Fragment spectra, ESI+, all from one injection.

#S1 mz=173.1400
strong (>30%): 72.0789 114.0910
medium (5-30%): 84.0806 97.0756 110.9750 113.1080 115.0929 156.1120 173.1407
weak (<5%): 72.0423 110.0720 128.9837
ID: C7H17N4O+; most likely C7H16N4O as [M+H]+. No structure assigned. Eluted at 19 s.
Assigned peaks: 84.0806 C5H10N+; 97.0756 C5H9N2+; 113.1080 C6H13N2+; 114.0910 C6H12NO+; 173.1407 C7H17N4O+ precursor
Ranked candidates for C7H16N4O [M+H]+: Acetylagmatine, CC(=O)NCCCCNC(=N)N, p=0.29; other, p=0.71

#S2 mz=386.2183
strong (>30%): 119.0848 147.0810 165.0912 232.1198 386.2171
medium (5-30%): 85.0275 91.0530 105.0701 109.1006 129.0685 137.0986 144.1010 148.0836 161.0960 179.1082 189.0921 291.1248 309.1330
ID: The ion is C19H32NO7+. Eluted at 196 s.
Assigned peaks: 85.0275 C4H5O2+; 105.0701 C8H9+; 109.1006 C8H13+; 119.0848 C9H11+; 144.1010 C7H14NO2+; 147.0810 C10H11O+; 161.0960 C11H13O+; 165.0912 C10H13O2+; 189.0921 C12H13O2+; 309.1330 C16H21O6+; 386.2171 C19H32NO7+ precursor

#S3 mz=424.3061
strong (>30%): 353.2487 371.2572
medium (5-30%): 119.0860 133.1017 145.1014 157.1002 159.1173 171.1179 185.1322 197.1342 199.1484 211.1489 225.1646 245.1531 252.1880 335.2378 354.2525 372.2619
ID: C24H42NO5+; most likely C24H38O5 as [M+NH4]+. No structure assigned. Eluted at 200 s.
Assigned peaks: 119.0860 C9H11+; 133.1017 C10H13+; 145.1014 C11H13+; 159.1173 C12H15+; 171.1179 C13H15+; 185.1322 C14H17+; 199.1484 C15H19+; 211.1489 C16H19+; 225.1646 C17H21+; 335.2378 C24H31O+; 353.2487 C24H33O2+; 371.2572 C24H35O3+
Ranked candidates for C24H38O5 [M+NH4]+: 3beta,7alpha,12alpha-Trihydroxychol-5-en-24-oic Acid, CC(CCC(=O)O)C1CCC2C3C(O)C=C4CC(O)CCC4(C)C3CC(O)C12C, p=0.30; other, p=0.70

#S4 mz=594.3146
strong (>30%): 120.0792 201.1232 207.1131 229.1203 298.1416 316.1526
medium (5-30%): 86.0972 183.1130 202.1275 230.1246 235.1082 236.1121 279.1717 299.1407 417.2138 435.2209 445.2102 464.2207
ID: C28H44N5O9+; most likely C28H43N5O9 as [M+H]+. No structure assigned. Eluted at 235 s.
Assigned peaks: 86.0972 C5H12N+; 183.1130 C9H15N2O2+; 201.1232 C9H17N2O3+; 207.1131 C11H15N2O2+; 229.1203 C13H15N3O+•; 235.1082 C12H15N2O3+; 279.1717 C15H23N2O3+; 299.1407 C17H19N2O3+; 464.2207 C26H30N3O5+

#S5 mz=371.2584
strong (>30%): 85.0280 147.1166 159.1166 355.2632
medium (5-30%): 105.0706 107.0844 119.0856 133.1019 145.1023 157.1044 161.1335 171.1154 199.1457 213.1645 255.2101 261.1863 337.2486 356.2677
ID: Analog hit: Cygnocholic acid | CC(CCC(=O)O)C1CC(O)C2C3C(O)CC4CC(O)CCC4(C)C3CCC12C | [M+H-2H2O]+ | delta -2.0157 | -H2. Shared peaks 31, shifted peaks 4. Ion formula C24H35O3+. Treat the relationship as a lead only. Eluted at 345 s.
Assigned peaks: 105.0706 C8H9+; 119.0856 C9H11+; 133.1019 C10H13+; 147.1166 C11H15+; 159.1166 C12H15+; 161.1335 C12H17+; 213.1645 C16H21+; 255.2101 C19H27+; 261.1863 C17H25O2+

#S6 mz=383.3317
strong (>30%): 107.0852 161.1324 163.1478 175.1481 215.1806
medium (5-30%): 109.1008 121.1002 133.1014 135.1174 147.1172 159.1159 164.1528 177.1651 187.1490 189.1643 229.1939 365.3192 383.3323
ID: The ion is C27H43O+. Class: Steroids and steroid derivatives. Eluted at 438 s.
Assigned peaks: 107.0852 C8H11+; 109.1008 C8H13+; 121.1002 C9H13+; 133.1014 C10H13+; 135.1174 C10H15+; 147.1172 C11H15+; 159.1159 C12H15+; 161.1324 C12H17+; 163.1478 C12H19+; 175.1481 C13H19+; 187.1490 C14H19+; 189.1643 C14H21+; 215.1806 C16H23+; 229.1939 C17H25+; 365.3192 C27H41+; 383.3323 C27H43O+ precursor

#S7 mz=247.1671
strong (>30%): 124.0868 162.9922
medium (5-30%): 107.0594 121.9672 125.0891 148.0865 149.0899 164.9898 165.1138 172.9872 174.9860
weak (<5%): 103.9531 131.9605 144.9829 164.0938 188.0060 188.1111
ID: The ion is C12H19N6+. Eluted at 728 s.
Assigned peaks: 124.0868 C6H10N3+; 148.0865 C8H10N3+; 165.1138 C8H13N4+

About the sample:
Species: Acinonyx jubatus
Acquired on: maXis
Study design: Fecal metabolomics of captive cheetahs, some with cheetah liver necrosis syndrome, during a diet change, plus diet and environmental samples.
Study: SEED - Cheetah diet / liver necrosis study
